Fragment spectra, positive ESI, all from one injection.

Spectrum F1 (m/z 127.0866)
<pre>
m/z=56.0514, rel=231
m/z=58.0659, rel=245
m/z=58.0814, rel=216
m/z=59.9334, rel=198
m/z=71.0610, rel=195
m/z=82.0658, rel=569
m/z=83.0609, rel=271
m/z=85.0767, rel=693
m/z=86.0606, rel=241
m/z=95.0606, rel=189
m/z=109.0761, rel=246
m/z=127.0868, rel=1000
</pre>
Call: Composition C6H11N2O+; not identified further. (p = 0.99). tR 52 s. Collision energy 35.
Peak formulas, by exact mass: 127.0868: C6H11N2O+ precursor; 109.0761: C6H9N2+ loss of H2O; 95.0606: C5H7N2+ loss of CH4O; 86.0606: C4H8NO+ loss of C2H3N; 85.0767: C4H9N2+ loss of C2H2O; 83.0609: C4H7N2+ loss of C2H4O; 82.0658: C5H8N+ loss of CH3NO; 71.0610: C3H7N2+ loss of C3H4O; 58.0659: C3H8N+ loss of C3H3NO

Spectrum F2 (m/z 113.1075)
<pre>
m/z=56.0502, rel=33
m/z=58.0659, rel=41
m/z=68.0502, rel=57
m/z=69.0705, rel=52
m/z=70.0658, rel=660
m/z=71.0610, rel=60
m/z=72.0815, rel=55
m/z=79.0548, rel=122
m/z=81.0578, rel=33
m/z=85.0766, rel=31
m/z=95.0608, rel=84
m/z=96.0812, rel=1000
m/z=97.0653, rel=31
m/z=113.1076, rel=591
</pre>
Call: Composition C6H13N2+; not identified further. (p = 1.00). tR 52 s. Collision energy 35.
Peak formulas, by exact mass: 113.1076: C6H13N2+ precursor; 96.0812: C6H10N+ loss of NH3; 72.0815: C4H10N+ loss of C2H3N; 71.0610: C3H7N2+ loss of C3H6; 70.0658: C4H8N+ loss of C2H5N; 69.0705: C5H9+ loss of CH4N2; 68.0502: C4H6N+ loss of C2H7N; 58.0659: C3H8N+ loss of C3H5N

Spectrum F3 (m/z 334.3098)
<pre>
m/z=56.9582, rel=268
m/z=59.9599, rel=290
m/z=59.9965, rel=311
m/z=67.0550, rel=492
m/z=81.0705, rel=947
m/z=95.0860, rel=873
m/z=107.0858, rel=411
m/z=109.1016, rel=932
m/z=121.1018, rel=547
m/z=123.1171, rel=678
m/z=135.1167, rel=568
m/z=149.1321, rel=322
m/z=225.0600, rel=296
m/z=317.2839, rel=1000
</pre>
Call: Composition C22H40NO+; not identified further. (p = 0.99). tR 54 s. Collision energy 35.
Peak formulas, by exact mass: 317.2839: C22H37O+ loss of NH3; 149.1321: C11H17+ loss of C11H23NO; 135.1167: C10H15+ loss of C12H25NO; 123.1171: C9H15+; 121.1018: C9H13+; 109.1016: C8H13+; 107.0858: C8H11+; 95.0860: C7H11+; 81.0705: C6H9+; 67.0550: C5H7+

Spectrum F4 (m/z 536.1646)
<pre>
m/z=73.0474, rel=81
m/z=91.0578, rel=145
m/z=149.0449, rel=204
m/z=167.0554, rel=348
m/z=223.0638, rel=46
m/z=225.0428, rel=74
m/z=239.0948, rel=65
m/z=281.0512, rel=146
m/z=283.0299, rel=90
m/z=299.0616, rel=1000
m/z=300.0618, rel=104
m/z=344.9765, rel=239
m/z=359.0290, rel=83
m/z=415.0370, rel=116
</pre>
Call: Unknown. tR 61 s. Collision energy 35.

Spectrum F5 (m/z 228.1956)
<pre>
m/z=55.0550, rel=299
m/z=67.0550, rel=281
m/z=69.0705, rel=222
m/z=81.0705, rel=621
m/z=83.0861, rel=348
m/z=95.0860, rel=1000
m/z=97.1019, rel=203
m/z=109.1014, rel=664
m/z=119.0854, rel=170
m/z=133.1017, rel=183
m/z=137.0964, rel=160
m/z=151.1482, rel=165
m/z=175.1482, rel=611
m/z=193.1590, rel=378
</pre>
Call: Composition C13H26NO2+; not identified further. (p = 1.00). tR 62 s. Collision energy 35.
Peak formulas, by exact mass: 193.1590: C13H21O+ loss of H2O + NH3; 175.1482: C13H19+ loss of 2 H2O + NH3; 151.1482: C11H19+ loss of C2H7NO2; 133.1017: C10H13+ loss of C3H13NO2; 119.0854: C9H11+ loss of C4H15NO2; 109.1014: C8H13+ loss of C5H13NO2; 97.1019: C7H13+ loss of C6H13NO2; 95.0860: C7H11+ loss of C6H15NO2; 83.0861: C6H11+ loss of C7H15NO2; 81.0705: C6H9+ loss of C7H17NO2; 69.0705: C5H9+ loss of C8H17NO2; 67.0550: C5H7+ loss of C8H19NO2; 55.0550: C4H7+ loss of C9H19NO2

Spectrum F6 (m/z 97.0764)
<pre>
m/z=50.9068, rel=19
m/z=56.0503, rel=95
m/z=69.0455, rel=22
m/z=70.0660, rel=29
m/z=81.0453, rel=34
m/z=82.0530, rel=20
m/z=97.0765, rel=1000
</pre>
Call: Composition C5H9N2+; not identified further. Likely class: Azoles. (p = 1.00). tR 63 s. Collision energy 35.
Peak formulas, by exact mass: 97.0765: C5H9N2+ precursor; 81.0453: C4H5N2+ loss of CH4; 70.0660: C4H8N+ loss of HCN; 69.0455: C3H5N2+ loss of C2H4; 56.0503: C3H6N+ loss of C2H3N

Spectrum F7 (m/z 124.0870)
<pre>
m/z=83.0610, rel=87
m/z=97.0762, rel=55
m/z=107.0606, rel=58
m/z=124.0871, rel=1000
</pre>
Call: Composition C6H10N3+; not identified further. Likely class: Diazines. (p = 1.00). tR 64 s. Collision energy 35.
Peak formulas, by exact mass: 124.0871: C6H10N3+ precursor; 107.0606: C6H7N2+ loss of NH3; 97.0762: C5H9N2+ loss of HCN; 83.0610: C4H7N2+ loss of C2H3N

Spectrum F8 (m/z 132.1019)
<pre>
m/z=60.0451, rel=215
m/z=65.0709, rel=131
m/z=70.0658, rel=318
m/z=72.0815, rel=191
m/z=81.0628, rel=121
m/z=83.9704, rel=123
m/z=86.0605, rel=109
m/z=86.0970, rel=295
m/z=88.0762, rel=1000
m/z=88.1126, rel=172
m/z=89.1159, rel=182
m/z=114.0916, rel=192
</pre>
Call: Likely formula C6H13NO2 ([M+H]+, ion C6H14NO2+). (p = 0.80). tR 65 s. Collision energy 35.
Peak formulas, by exact mass: 114.0916: C6H12NO+ loss of H2O; 88.1126: C5H14N+ loss of CO2; 88.0762: C4H10NO+ loss of C2H4O; 86.0970: C5H12N+ loss of CH2O2; 86.0605: C4H8NO+ loss of C2H6O; 72.0815: C4H10N+ loss of C2H4O2; 70.0658: C4H8N+ loss of C2H6O2; 60.0451: C2H6NO+ loss of C4H8O
Structure candidates for C6H13NO2 [M+H]+, most likely first: 4-(2-Hydroxyethyl)morpholine, OCCN1CCOCC1: 17%; none of these: 83%

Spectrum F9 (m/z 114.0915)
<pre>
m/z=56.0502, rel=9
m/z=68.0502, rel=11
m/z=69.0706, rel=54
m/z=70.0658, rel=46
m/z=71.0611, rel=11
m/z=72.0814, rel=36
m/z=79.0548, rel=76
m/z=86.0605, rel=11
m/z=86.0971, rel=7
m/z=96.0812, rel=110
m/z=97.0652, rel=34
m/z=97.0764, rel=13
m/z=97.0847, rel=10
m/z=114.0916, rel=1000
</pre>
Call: Composition C6H12NO+; not identified further. (p = 0.99) May be an in-source fragment of F8. tR 68 s. Collision energy 35.
Peak formulas, by exact mass: 114.0916: C6H12NO+ precursor; 97.0652: C6H9O+ loss of NH3; 96.0812: C6H10N+ loss of H2O; 86.0971: C5H12N+ loss of CO; 86.0605: C4H8NO+ loss of C2H4; 79.0548: C6H7+ loss of H2O + NH3; 72.0814: C4H10N+ loss of C2H2O; 70.0658: C4H8N+ loss of C2H4O; 69.0706: C5H9+ loss of CH3NO; 68.0502: C4H6N+ loss of C2H6O; 56.0502: C3H6N+ loss of C3H6O

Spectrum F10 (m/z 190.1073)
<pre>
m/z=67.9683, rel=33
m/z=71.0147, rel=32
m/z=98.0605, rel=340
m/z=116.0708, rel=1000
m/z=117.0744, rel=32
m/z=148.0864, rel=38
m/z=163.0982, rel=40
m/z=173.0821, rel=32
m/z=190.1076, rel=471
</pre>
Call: Composition C8H16NO4+; not identified further. (p = 1.00). tR 72 s. Collision energy 35.
Peak formulas, by exact mass: 190.1076: C8H16NO4+ precursor; 116.0708: C5H10NO2+ loss of C3H6O2; 98.0605: C5H8NO+ loss of C3H8O3

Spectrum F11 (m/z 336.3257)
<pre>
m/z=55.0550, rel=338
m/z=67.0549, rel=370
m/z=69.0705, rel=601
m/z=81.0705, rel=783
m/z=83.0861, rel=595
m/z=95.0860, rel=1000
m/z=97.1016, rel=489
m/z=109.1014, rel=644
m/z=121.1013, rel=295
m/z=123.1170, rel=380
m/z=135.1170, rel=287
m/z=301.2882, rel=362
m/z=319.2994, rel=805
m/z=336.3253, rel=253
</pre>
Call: Likely formula C22H41NO ([M+H]+, ion C22H42NO+). (p = 0.93). tR 72 s. Collision energy 35.
Peak formulas, by exact mass: 336.3253: C22H42NO+ precursor; 319.2994: C22H39O+ loss of NH3; 135.1170: C10H15+; 123.1170: C9H15+; 121.1013: C9H13+; 109.1014: C8H13+; 97.1016: C7H13+; 95.0860: C7H11+; 83.0861: C6H11+; 81.0705: C6H9+; 69.0705: C5H9+; 67.0549: C5H7+; 55.0550: C4H7+

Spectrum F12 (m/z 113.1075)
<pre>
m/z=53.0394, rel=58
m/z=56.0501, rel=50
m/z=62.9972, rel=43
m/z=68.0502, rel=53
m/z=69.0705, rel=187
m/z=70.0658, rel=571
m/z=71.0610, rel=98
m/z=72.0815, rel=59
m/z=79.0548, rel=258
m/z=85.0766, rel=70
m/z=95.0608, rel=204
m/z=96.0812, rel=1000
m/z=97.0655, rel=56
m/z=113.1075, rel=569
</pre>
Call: Composition C6H13N2+; not identified further. (p = 1.00). tR 73 s. Collision energy 35.
Peak formulas, by exact mass: 113.1075: C6H13N2+ precursor; 96.0812: C6H10N+ loss of NH3; 85.0766: C4H9N2+ loss of C2H4; 72.0815: C4H10N+ loss of C2H3N; 71.0610: C3H7N2+ loss of C3H6; 70.0658: C4H8N+ loss of C2H5N; 69.0705: C5H9+ loss of CH4N2; 68.0502: C4H6N+ loss of C2H7N; 56.0501: C3H6N+ loss of C3H7N; 53.0394: C4H5+ loss of C2H8N2

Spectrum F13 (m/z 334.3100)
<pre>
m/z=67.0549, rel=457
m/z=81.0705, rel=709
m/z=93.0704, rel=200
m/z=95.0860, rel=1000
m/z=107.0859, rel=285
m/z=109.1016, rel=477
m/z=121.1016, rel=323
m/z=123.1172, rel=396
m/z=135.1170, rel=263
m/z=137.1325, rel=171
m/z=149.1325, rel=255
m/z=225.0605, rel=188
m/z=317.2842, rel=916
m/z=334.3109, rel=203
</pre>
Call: Composition C22H40NO+; not identified further. (p = 1.00). tR 75 s. Collision energy 35.
Peak formulas, by exact mass: 334.3109: C22H40NO+ precursor; 317.2842: C22H37O+ loss of NH3; 149.1325: C11H17+ loss of C11H23NO; 137.1325: C10H17+ loss of C12H23NO; 135.1170: C10H15+ loss of C12H25NO; 123.1172: C9H15+; 121.1016: C9H13+; 109.1016: C8H13+; 107.0859: C8H11+; 95.0860: C7H11+; 93.0704: C7H9+; 81.0705: C6H9+; 67.0549: C5H7+

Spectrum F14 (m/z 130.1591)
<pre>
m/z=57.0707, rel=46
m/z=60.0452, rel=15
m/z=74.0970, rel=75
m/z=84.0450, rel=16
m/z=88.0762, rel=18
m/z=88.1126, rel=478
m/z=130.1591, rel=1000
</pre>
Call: Composition C8H20N+; not identified further. (p = 1.00). tR 78 s. Collision energy 35.
Peak formulas, by exact mass: 130.1591: C8H20N+ precursor; 88.1126: C5H14N+ loss of C3H6; 74.0970: C4H12N+ loss of C4H8; 57.0707: C4H9+ loss of C4H11N

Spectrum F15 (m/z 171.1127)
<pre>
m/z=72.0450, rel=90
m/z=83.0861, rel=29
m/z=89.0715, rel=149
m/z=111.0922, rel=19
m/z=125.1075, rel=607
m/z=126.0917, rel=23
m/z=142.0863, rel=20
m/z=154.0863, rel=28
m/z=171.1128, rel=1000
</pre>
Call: Composition C8H15N2O2+; not identified further. (p = 0.99). tR 79 s. Collision energy 35.
Peak formulas, by exact mass: 171.1128: C8H15N2O2+ precursor; 154.0863: C8H12NO2+ loss of NH3; 125.1075: C7H13N2+ loss of CH2O2; 89.0715: C3H9N2O+ loss of C5H6O; 83.0861: C6H11+ loss of C2H4N2O2; 72.0450: C3H6NO+ loss of C5H9NO

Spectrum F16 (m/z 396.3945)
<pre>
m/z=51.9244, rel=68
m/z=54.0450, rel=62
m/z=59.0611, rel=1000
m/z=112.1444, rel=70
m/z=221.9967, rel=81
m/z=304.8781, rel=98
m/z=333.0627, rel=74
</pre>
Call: Composition C24H50N3O+; not identified further. Another ion of the same compound would help confirm this. (p = 0.90). tR 82 s. Collision energy 35.
Peak formulas, by exact mass: 59.0611: C2H7N2+

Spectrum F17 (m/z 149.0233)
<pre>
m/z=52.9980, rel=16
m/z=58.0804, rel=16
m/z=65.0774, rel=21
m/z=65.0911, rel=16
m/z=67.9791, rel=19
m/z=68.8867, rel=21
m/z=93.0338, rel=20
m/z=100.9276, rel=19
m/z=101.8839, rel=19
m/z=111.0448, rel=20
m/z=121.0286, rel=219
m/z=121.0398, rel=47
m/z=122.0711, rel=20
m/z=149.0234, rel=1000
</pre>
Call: Composition C8H5O3+; not identified further. Possibly formed in the source. (p = 0.99). tR 82 s. Collision energy 35.
Peak formulas, by exact mass: 149.0234: C8H5O3+ precursor; 121.0286: C7H5O2+ loss of CO; 93.0338: C6H5O+ loss of C2O2

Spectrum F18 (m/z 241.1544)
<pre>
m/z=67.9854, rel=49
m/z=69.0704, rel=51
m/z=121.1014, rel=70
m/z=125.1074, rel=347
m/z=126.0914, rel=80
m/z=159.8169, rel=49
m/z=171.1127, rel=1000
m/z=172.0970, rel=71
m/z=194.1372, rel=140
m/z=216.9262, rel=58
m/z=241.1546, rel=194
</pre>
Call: Composition C12H21N2O3+; not identified further. Likely class: Carboxylic acids and derivatives. (p = 0.91). tR 85 s. Collision energy 35.
Peak formulas, by exact mass: 241.1546: C12H21N2O3+ precursor; 172.0970: C8H14NO3+ loss of C4H7N; 171.1127: C8H15N2O2+ loss of C4H6O; 126.0914: C7H12NO+ loss of C5H9NO2; 125.1074: C7H13N2+ loss of C5H8O3; 121.1014: C9H13+ loss of C3H8N2O3; 69.0704: C5H9+ loss of C7H12N2O3

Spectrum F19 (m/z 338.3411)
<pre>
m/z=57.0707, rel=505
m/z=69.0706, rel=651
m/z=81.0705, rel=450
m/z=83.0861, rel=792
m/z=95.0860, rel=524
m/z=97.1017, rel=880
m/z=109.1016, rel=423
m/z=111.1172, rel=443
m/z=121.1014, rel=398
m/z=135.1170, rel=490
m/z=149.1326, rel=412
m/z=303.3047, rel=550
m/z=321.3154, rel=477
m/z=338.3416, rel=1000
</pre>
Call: FA 22:1 amide, C22H43NO, [M+H]+ (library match). Double-bond position and branching are not determined. tR 88 s. Collision energy 35.
Peak formulas, by exact mass: 338.3416: C22H44NO+ precursor; 321.3154: C22H41O+ loss of NH3; 303.3047: C22H39+ loss of H2O + NH3; 149.1326: C11H17+ loss of C11H27NO; 135.1170: C10H15+; 121.1014: C9H13+; 111.1172: C8H15+; 109.1016: C8H13+; 97.1017: C7H13+; 95.0860: C7H11+; 83.0861: C6H11+; 81.0705: C6H9+; 69.0706: C5H9+; 57.0707: C4H9+

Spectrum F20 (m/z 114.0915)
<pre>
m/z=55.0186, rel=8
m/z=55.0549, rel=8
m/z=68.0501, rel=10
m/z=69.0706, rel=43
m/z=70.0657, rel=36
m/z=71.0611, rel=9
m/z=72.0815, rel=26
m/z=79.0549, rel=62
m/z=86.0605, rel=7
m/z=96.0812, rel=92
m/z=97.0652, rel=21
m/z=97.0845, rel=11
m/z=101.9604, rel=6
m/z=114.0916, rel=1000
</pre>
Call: Composition C6H12NO+; not identified further. (p = 1.00). tR 89 s. Collision energy 35.
Peak formulas, by exact mass: 114.0916: C6H12NO+ precursor; 97.0652: C6H9O+ loss of NH3; 96.0812: C6H10N+ loss of H2O; 86.0605: C4H8NO+ loss of C2H4; 79.0549: C6H7+ loss of H2O + NH3; 72.0815: C4H10N+ loss of C2H2O; 70.0657: C4H8N+ loss of C2H4O; 69.0706: C5H9+ loss of CH3NO; 68.0501: C4H6N+ loss of C2H6O; 55.0549: C4H7+ loss of C2H5NO; 55.0186: C3H3O+ loss of C3H9N

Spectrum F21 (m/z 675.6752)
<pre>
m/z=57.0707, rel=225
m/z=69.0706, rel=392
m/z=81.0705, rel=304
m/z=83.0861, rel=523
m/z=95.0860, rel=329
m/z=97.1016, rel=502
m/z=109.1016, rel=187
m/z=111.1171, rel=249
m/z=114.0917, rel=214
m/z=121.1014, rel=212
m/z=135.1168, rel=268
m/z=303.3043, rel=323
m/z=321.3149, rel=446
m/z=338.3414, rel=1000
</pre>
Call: Composition C44H87N2O2+; not identified further. (p = 0.99). tR 89 s. Collision energy 35.
Peak formulas, by exact mass: 338.3414: C22H44NO+; 321.3149: C22H41O+; 303.3043: C22H39+; 135.1168: C10H15+; 121.1014: C9H13+; 114.0917: C6H12NO+; 111.1171: C8H15+; 109.1016: C8H13+; 97.1016: C7H13+; 95.0860: C7H11+; 83.0861: C6H11+; 81.0705: C6H9+; 69.0706: C5H9+; 57.0707: C4H9+

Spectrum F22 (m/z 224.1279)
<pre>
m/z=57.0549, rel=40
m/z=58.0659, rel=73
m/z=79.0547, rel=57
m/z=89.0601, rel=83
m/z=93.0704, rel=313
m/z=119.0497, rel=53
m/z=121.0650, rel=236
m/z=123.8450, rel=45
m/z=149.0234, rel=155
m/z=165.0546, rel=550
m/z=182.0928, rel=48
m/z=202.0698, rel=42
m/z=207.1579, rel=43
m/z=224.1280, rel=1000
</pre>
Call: Composition C12H18NO3+; not identified further. (p = 1.00). tR 90 s. Collision energy 35.
Peak formulas, by exact mass: 224.1280: C12H18NO3+ precursor; 165.0546: C9H9O3+ loss of C3H9N; 121.0650: C8H9O+ loss of C4H9NO2; 119.0497: C8H7O+ loss of C4H11NO2; 93.0704: C7H9+ loss of C5H9NO3; 79.0547: C6H7+ loss of C6H11NO3; 58.0659: C3H8N+ loss of C9H10O3

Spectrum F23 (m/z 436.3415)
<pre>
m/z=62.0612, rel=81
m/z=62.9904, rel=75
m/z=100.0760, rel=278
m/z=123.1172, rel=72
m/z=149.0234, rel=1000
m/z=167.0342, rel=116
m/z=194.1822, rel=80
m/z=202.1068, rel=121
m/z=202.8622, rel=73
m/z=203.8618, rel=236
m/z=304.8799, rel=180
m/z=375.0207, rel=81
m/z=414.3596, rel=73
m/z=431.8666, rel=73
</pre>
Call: Composition C26H46NO4+; not identified further. Likely class: Benzene and substituted derivatives. (p = 0.96). tR 91 s. Collision energy 35.
Peak formulas, by exact mass: 167.0342: C8H7O4+; 149.0234: C8H5O3+; 123.1172: C9H15+

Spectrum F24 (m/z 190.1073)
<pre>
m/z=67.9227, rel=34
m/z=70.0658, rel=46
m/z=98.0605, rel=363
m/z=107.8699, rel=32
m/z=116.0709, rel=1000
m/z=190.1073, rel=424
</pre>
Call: Composition C8H16NO4+; not identified further. Likely class: Carboxylic acids and derivatives. (p = 1.00). tR 93 s. Collision energy 35.
Peak formulas, by exact mass: 190.1073: C8H16NO4+ precursor; 116.0709: C5H10NO2+ loss of C3H6O2; 98.0605: C5H8NO+ loss of C3H8O3; 70.0658: C4H8N+ loss of C4H8O4

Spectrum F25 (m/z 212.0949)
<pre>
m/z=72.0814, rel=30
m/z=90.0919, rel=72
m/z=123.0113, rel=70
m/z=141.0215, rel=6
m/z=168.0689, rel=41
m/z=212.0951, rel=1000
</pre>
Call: Composition C7H18NO4S+; not identified further. Likely class: Organic sulfonic acids and derivatives. (p = 1.00). tR 95 s. Collision energy 35.
Peak formulas, by exact mass: 212.0951: C7H18NO4S+ precursor; 168.0689: C5H14NO3S+ loss of C2H4O; 141.0215: C3H9O4S+ loss of C4H9N; 123.0113: C3H7O3S+ loss of C4H11NO; 90.0919: C4H12NO+ loss of C3H6O3S; 72.0814: C4H10N+ loss of C3H8O4S

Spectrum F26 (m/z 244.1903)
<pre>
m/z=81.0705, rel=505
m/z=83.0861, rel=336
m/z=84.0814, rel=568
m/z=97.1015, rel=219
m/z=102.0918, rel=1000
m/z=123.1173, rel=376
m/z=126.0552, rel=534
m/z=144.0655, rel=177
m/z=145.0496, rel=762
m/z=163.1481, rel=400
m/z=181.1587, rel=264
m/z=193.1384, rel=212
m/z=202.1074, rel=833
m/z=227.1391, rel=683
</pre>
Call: Composition C13H26NO3+; not identified further. (p = 0.98). tR 101 s. Collision energy 35.
Peak formulas, by exact mass: 181.1587: C12H21O+ loss of CH5NO2; 163.1481: C12H19+ loss of CH7NO3; 123.1173: C9H15+ loss of C4H11NO3; 97.1015: C7H13+ loss of C6H13NO3; 83.0861: C6H11+ loss of C7H15NO3; 81.0705: C6H9+ loss of C7H17NO3

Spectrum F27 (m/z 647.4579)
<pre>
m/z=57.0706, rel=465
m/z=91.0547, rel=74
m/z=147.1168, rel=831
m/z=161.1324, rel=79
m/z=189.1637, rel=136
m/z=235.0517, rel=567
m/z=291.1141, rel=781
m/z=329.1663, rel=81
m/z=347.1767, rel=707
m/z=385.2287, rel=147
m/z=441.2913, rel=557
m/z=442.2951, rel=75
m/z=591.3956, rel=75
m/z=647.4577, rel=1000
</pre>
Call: Likely formula C42H63O3P ([M+H]+, ion C42H64O3P+). Likely class: Benzene and substituted derivatives. (p = 0.95). tR 105 s. Collision energy 35.
Peak formulas, by exact mass: 647.4577: C42H64O3P+ precursor; 591.3956: C38H56O3P+ loss of C4H8; 347.1767: C20H28O3P+; 291.1141: C16H20O3P+; 235.0517: C12H12O3P+; 189.1637: C14H21+; 161.1324: C12H17+; 147.1168: C11H15+; 91.0547: C7H7+; 57.0706: C4H9+
Structure candidates for C42H63O3P [M+H]+, most likely first: Irgafos 168, CC(C)(C)c1ccc(OP(Oc2ccc(C(C)(C)C)cc2C(C)(C)C)Oc2ccc(C(C)(C)C)cc2C(C)(C)C)c(C(C)(C)C)c1: 30%; tris(3,5-ditert-butylphenyl) phosphite, CC(C)(C)c1cc(OP(Oc2cc(C(C)(C)C)cc(C(C)(C)C)c2)Oc2cc(C(C)(C)C)cc(C(C)(C)C)c2)cc(C(C)(C)C)c1: 7%; none of these: 63%

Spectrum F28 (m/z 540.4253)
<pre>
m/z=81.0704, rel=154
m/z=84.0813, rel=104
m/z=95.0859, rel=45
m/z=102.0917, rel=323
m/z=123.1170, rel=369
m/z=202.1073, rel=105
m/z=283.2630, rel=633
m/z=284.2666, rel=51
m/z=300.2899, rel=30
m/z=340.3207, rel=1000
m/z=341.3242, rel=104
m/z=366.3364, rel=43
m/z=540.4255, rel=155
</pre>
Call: Composition C31H58NO6+; not identified further. Likely class: Fatty Acyls. (p = 0.99). tR 105 s. Collision energy 35.
Peak formulas, by exact mass: 540.4255: C31H58NO6+ precursor; 366.3364: C23H44NO2+ loss of C8H14O4; 340.3207: C21H42NO2+; 283.2630: C18H35O2+; 202.1073: C9H16NO4+; 123.1170: C9H15+; 102.0917: C5H12NO+; 95.0859: C7H11+; 84.0813: C5H10N+; 81.0704: C6H9+

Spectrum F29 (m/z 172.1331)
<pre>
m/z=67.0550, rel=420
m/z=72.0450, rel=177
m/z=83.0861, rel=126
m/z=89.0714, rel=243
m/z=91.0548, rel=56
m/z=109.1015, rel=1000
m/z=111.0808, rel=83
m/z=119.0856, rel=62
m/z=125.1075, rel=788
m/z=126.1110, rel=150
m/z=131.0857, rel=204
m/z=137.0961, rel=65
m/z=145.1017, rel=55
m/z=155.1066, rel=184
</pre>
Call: Composition C9H18NO2+; not identified further. (p = 0.99). tR 108 s. Collision energy 35.
Peak formulas, by exact mass: 155.1066: C9H15O2+ loss of NH3; 137.0961: C9H13O+ loss of H2O + NH3; 119.0856: C9H11+ loss of 2 H2O + NH3; 111.0808: C7H11O+ loss of C2H7NO; 109.1015: C8H13+ loss of CH5NO2; 91.0548: C7H7+ loss of C2H11NO2; 83.0861: C6H11+ loss of C3H7NO2; 72.0450: C3H6NO+ loss of C6H12O; 67.0550: C5H7+ loss of C4H11NO2

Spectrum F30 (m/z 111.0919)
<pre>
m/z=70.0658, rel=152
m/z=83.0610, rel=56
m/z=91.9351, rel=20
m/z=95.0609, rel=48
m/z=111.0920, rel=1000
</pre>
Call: Composition C6H11N2+; not identified further. (p = 0.99). tR 109 s. Collision energy 35.
Peak formulas, by exact mass: 111.0920: C6H11N2+ precursor; 95.0609: C5H7N2+ loss of CH4; 83.0610: C4H7N2+ loss of C2H4; 70.0658: C4H8N+ loss of C2H3N

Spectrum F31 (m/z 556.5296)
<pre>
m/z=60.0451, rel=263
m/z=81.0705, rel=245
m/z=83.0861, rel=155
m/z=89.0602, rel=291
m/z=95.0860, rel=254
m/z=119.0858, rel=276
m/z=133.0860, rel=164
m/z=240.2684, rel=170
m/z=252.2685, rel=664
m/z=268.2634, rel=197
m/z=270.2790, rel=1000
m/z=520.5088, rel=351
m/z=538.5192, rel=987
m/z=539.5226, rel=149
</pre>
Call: Likely formula C34H69NO4 ([M+H]+, ion C34H70NO4+). Likely class: Sphingolipids. (p = 0.96). tR 109 s. Collision energy 35.
Peak formulas, by exact mass: 538.5192: C34H68NO3+ loss of H2O; 520.5088: C34H66NO2+ loss of 2 H2O; 270.2790: C17H36NO+; 268.2634: C17H34NO+; 252.2685: C17H34N+; 240.2684: C16H34N+; 119.0858: C9H11+; 95.0860: C7H11+; 83.0861: C6H11+; 81.0705: C6H9+; 60.0451: C2H6NO+

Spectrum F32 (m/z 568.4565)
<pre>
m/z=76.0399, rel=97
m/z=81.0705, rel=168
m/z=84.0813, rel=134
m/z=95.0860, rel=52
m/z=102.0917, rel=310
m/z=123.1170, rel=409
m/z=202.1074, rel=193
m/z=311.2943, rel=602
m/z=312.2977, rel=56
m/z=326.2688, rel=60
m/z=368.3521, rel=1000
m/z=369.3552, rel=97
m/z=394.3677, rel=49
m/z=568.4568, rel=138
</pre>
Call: Composition C33H62NO6+; not identified further. Likely class: Fatty Acyls. (p = 0.99). tR 109 s. Collision energy 35.
Peak formulas, by exact mass: 568.4568: C33H62NO6+ precursor; 394.3677: C25H48NO2+ loss of C8H14O4; 368.3521: C23H46NO2+; 326.2688: C19H36NO3+; 311.2943: C20H39O2+; 202.1074: C9H16NO4+; 123.1170: C9H15+; 102.0917: C5H12NO+; 95.0860: C7H11+; 84.0813: C5H10N+; 81.0705: C6H9+; 76.0399: C2H6NO2+

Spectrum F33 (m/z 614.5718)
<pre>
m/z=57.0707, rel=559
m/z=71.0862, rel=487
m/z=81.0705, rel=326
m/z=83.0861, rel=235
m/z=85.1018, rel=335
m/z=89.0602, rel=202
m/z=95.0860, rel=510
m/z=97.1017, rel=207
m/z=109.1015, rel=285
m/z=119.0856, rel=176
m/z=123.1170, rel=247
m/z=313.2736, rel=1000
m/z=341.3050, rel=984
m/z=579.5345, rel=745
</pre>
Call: Composition C37H76NO5+; not identified further. Likely class: Glycerolipids. (p = 1.00). tR 110 s. Collision energy 35.
Peak formulas, by exact mass: 579.5345: C37H71O4+ loss of H2O + NH3; 341.3050: C21H41O3+; 313.2736: C19H37O3+; 123.1170: C9H15+; 119.0856: C9H11+; 109.1015: C8H13+; 97.1017: C7H13+; 95.0860: C7H11+; 85.1018: C6H13+; 83.0861: C6H11+; 81.0705: C6H9+; 71.0862: C5H11+; 57.0707: C4H9+

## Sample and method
Organism or sample type: Bacteroides fragilis
MS platform: Thermo Q-Exactive HF
This injection: material: microbial cells; treatment: 13C-labelled inulin tracer; method: HILIC-HRMS; time: 24 h; strain: ATCC 25285
Dataset: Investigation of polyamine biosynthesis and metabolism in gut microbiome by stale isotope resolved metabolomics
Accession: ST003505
